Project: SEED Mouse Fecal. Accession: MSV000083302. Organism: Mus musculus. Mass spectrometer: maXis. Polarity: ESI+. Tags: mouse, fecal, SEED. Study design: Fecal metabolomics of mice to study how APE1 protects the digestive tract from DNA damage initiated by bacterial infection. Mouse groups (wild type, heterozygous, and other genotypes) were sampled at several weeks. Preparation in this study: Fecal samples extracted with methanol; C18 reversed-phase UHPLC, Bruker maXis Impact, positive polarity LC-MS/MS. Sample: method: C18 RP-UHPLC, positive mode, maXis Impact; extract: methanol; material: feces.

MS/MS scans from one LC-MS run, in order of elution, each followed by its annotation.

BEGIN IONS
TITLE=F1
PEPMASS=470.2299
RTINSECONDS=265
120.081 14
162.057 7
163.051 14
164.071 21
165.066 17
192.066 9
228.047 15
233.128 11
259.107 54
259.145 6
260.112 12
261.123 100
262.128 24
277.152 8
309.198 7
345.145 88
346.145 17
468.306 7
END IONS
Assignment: No confident match or formula.

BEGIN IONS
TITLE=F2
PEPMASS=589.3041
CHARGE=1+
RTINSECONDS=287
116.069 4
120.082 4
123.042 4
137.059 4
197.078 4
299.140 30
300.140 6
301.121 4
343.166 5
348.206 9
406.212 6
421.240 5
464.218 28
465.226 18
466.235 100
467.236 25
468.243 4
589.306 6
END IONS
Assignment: C33H41N4O6+; most likely C33H40N4O6 as [M+H]+. No structure assigned.
Annotated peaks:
m/z 299.140 C17H19N2O3+
m/z 343.166 C19H23N2O4+
m/z 406.212 C24H28N3O3+
m/z 464.218 C26H30N3O5+
m/z 466.235 C26H32N3O5+
m/z 589.306 C33H41N4O6+ (precursor)
Possible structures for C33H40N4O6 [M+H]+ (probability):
CC=C1C(=CC2=NC(=Cc3[nH]c(CC4NC(=O)C(CC)=C4C)c(C)c3CCC(=O)O)C(CCC(=O)O)=C2C)NC(=O)C1C (in silico) (0.12)
none of these (0.88)

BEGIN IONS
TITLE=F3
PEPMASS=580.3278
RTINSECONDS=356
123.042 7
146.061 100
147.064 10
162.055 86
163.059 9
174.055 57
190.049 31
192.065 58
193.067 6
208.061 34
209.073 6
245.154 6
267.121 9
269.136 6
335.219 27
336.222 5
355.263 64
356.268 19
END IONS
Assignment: No annotation.

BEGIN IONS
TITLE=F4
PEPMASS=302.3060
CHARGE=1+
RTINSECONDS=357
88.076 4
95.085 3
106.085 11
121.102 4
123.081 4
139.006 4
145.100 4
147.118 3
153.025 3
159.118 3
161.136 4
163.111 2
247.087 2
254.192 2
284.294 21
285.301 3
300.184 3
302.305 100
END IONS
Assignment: Tentative composition C18H40NO2+.
Annotated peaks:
m/z 88.076 C4H10NO+
m/z 95.085 C7H11+
m/z 106.085 C4H12NO2+
m/z 121.102 C9H13+
m/z 284.294 C18H38NO+ loss of H2O
m/z 302.305 C18H40NO2+ (precursor)

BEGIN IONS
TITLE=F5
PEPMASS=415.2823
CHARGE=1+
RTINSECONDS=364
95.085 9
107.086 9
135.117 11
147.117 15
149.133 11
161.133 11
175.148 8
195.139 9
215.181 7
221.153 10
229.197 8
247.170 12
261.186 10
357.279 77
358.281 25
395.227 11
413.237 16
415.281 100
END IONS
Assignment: [M+Na]+ of C24H40O4: ChenoDeoxyCholic acid, CC(CCC(=O)O)C1CCC2C3C(O)CC4CC(O)CCC4(C)C3CCC12C, or an isomer much like it.
Annotated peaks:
m/z 95.085 C7H11+
m/z 107.086 C8H11+
m/z 135.117 C10H15+
m/z 147.117 C11H15+
m/z 149.133 C11H17+
m/z 161.133 C12H17+
m/z 175.148 C13H19+
m/z 195.139 C12H19O2+
m/z 247.170 C16H23O2+
m/z 261.186 C17H25O2+
m/z 357.279 C24H37O2+ loss of H3NaO2
m/z 415.281 C24H40NaO4+ (precursor)
Possible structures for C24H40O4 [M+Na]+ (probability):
Deoxycholic acid, CC(CCC(=O)O)C1CCC2C3CCC4CC(O)CCC4(C)C3CC(O)C12C (0.30)
ChenoDeoxyCholic acid, CC(CCC(=O)O)C1CCC2C3C(O)CC4CC(O)CCC4(C)C3CCC12C (0.06)
CC(CCC(=O)O)C1CCC2C3CCC4CC(O)CCC4(C)C3C(O)CC12C (0.05)
Hyodeoxycholic acid, CC(CCC(=O)O)C1CCC2C3CC(O)C4CC(O)CCC4(C)C3CCC12C (0.03)
none of these (0.56)

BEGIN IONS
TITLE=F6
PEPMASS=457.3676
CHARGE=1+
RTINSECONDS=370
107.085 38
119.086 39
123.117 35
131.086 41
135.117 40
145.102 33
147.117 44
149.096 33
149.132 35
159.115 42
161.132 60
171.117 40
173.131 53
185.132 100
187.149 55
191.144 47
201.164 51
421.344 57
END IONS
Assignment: The ion is C30H49O3+.
Annotated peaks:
m/z 107.085 C8H11+
m/z 119.086 C9H11+
m/z 123.117 C9H15+
m/z 131.086 C10H11+
m/z 135.117 C10H15+
m/z 145.102 C11H13+
m/z 147.117 C11H15+
m/z 149.096 C10H13O+
m/z 161.132 C12H17+
m/z 171.117 C13H15+
m/z 185.132 C14H17+
m/z 187.149 C14H19+
m/z 191.144 C13H19O+
m/z 201.164 C15H21+

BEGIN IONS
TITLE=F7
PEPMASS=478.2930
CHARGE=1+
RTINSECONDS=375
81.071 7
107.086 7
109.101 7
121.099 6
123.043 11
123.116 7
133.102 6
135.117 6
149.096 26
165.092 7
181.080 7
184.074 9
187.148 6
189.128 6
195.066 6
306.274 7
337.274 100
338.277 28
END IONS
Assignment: The ion is C23H45NO7P+.
Annotated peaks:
m/z 81.071 C6H9+
m/z 107.086 C8H11+
m/z 109.101 C8H13+
m/z 123.116 C9H15+
m/z 133.102 C10H13+
m/z 135.117 C10H15+
m/z 149.096 C10H13O+
m/z 165.092 C10H13O2+
m/z 184.074 C5H15NO4P+
m/z 187.148 C14H19+
m/z 189.128 C13H17O+
m/z 195.066 C10H11O4+
m/z 337.274 C21H37O3+

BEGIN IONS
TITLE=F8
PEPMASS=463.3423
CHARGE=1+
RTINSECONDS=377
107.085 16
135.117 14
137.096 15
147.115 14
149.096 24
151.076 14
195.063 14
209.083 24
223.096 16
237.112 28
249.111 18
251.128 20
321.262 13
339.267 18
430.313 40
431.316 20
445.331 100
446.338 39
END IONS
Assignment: The ion is C28H47O5+.
Annotated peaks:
m/z 107.085 C8H11+
m/z 135.117 C10H15+
m/z 137.096 C9H13O+
m/z 149.096 C10H13O+
m/z 151.076 C9H11O2+
m/z 223.096 C12H15O4+
m/z 237.112 C13H17O4+
m/z 251.128 C14H19O4+
m/z 445.331 C28H45O4+ loss of H2O
m/z 446.338 C28H46O4+•
Possible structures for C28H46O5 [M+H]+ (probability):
CC(CCC(=O)OCC=CCO)C1CCC2C3CCC4CC(O)CCC4(C)C3CC(O)C12C (0.06)
Hippuristanol, CC1CC2(OC3CC4C5CCC6CC(O)CCC6(C)C5C(O)CC4(C)C3C2(C)O)OC1(C)C (0.04)
CC(CCC(=O)OCC=CCO)C1CCC2C3C(O)CC4CC(O)CCC4(C)C3CCC12C (0.04)
none of these (0.86)

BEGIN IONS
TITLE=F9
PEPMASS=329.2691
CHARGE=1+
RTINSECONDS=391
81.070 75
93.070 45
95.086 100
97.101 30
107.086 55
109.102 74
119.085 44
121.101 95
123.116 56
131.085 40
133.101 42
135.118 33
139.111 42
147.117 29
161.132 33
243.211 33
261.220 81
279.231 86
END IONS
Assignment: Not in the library, but it fragments like FA 18:1;O2 offset by +14.0157 = +CH2. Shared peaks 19, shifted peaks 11. So [M+H]+ of C19H36O4. The scaffold is a hypothesis.
Annotated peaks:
m/z 81.070 C6H9+
m/z 93.070 C7H9+
m/z 95.086 C7H11+
m/z 97.101 C7H13+
m/z 107.086 C8H11+
m/z 109.102 C8H13+
m/z 119.085 C9H11+
m/z 121.101 C9H13+
m/z 123.116 C9H15+
m/z 131.085 C10H11+
m/z 133.101 C10H13+
m/z 139.111 C9H15O+
m/z 147.117 C11H15+
m/z 161.132 C12H17+
m/z 279.231 C18H31O2+ loss of CH6O2

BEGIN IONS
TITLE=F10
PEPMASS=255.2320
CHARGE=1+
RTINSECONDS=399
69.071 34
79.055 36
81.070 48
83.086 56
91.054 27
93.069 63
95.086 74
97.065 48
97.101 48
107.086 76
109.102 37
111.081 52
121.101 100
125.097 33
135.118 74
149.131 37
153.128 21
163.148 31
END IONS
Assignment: The ion is C16H31O2+.
Annotated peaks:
m/z 69.071 C5H9+
m/z 79.055 C6H7+
m/z 81.070 C6H9+
m/z 83.086 C6H11+
m/z 91.054 C7H7+
m/z 93.069 C7H9+
m/z 95.086 C7H11+
m/z 97.065 C6H9O+
m/z 97.101 C7H13+
m/z 107.086 C8H11+
m/z 109.102 C8H13+
m/z 111.081 C7H11O+
m/z 121.101 C9H13+
m/z 125.097 C8H13O+
m/z 135.118 C10H15+
m/z 153.128 C10H17O+

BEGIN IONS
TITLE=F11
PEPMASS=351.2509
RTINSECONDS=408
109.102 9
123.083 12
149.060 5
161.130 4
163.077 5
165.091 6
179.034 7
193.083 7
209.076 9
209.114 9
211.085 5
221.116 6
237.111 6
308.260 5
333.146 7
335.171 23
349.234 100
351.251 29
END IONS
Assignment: Unassigned.

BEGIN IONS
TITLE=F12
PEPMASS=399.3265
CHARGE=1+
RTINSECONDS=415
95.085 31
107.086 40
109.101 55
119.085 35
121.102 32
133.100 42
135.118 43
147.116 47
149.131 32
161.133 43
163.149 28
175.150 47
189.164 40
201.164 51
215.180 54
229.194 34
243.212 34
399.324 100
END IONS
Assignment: The ion is C27H43O2+.
Annotated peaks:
m/z 95.085 C7H11+
m/z 107.086 C8H11+
m/z 109.101 C8H13+
m/z 119.085 C9H11+
m/z 121.102 C9H13+
m/z 135.118 C10H15+
m/z 147.116 C11H15+
m/z 161.133 C12H17+
m/z 189.164 C14H21+
m/z 201.164 C15H21+
m/z 215.180 C16H23+
m/z 399.324 C27H43O2+ (precursor)

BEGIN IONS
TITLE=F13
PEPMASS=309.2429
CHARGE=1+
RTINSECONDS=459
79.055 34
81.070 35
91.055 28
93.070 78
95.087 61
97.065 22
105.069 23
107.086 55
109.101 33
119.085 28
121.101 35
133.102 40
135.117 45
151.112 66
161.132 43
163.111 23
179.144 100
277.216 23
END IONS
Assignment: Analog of FA 18:3;O; mass difference +14.0157, +CH2. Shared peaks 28, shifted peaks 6. That gives C19H32O3 ([M+H]+). Reads as one more CH2 (methylated form or homolog). The link is tentative.
Annotated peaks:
m/z 79.055 C6H7+
m/z 81.070 C6H9+
m/z 91.055 C7H7+
m/z 93.070 C7H9+
m/z 97.065 C6H9O+
m/z 105.069 C8H9+
m/z 107.086 C8H11+
m/z 109.101 C8H13+
m/z 119.085 C9H11+
m/z 121.101 C9H13+
m/z 133.102 C10H13+
m/z 135.117 C10H15+
m/z 151.112 C10H15O+
m/z 161.132 C12H17+
m/z 163.111 C11H15O+
m/z 179.144 C12H19O+
m/z 277.216 C18H29O2+ loss of CH4O

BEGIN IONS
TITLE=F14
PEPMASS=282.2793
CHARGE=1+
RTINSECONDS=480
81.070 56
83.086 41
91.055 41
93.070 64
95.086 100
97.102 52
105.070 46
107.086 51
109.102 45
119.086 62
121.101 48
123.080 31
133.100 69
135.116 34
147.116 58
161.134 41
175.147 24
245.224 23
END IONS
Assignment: The ion is C18H36NO+.
Annotated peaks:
m/z 81.070 C6H9+
m/z 83.086 C6H11+
m/z 91.055 C7H7+
m/z 93.070 C7H9+
m/z 95.086 C7H11+
m/z 97.102 C7H13+
m/z 105.070 C8H9+
m/z 107.086 C8H11+
m/z 109.102 C8H13+
m/z 119.086 C9H11+
m/z 121.101 C9H13+
m/z 123.080 C8H11O+
m/z 135.116 C10H15+
m/z 147.116 C11H15+

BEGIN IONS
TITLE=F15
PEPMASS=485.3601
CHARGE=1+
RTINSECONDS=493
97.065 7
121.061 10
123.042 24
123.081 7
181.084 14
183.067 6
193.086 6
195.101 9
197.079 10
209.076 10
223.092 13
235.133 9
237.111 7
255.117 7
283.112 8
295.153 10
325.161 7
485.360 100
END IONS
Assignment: C29H50NaO4+; most likely C29H50O4 as [M+Na]+. No structure assigned. Another ion of the same compound would help confirm this.
Annotated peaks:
m/z 97.065 C6H9O+
m/z 123.042 C5H8NaO2+
m/z 123.081 C8H11O+
m/z 181.084 C8H14NaO3+
m/z 193.086 C11H13O3+
m/z 195.101 C11H15O3+
m/z 197.079 C8H14NaO4+
m/z 235.133 C14H19O3+
m/z 237.111 C13H17O4+
m/z 485.360 C29H50NaO4+ (precursor)
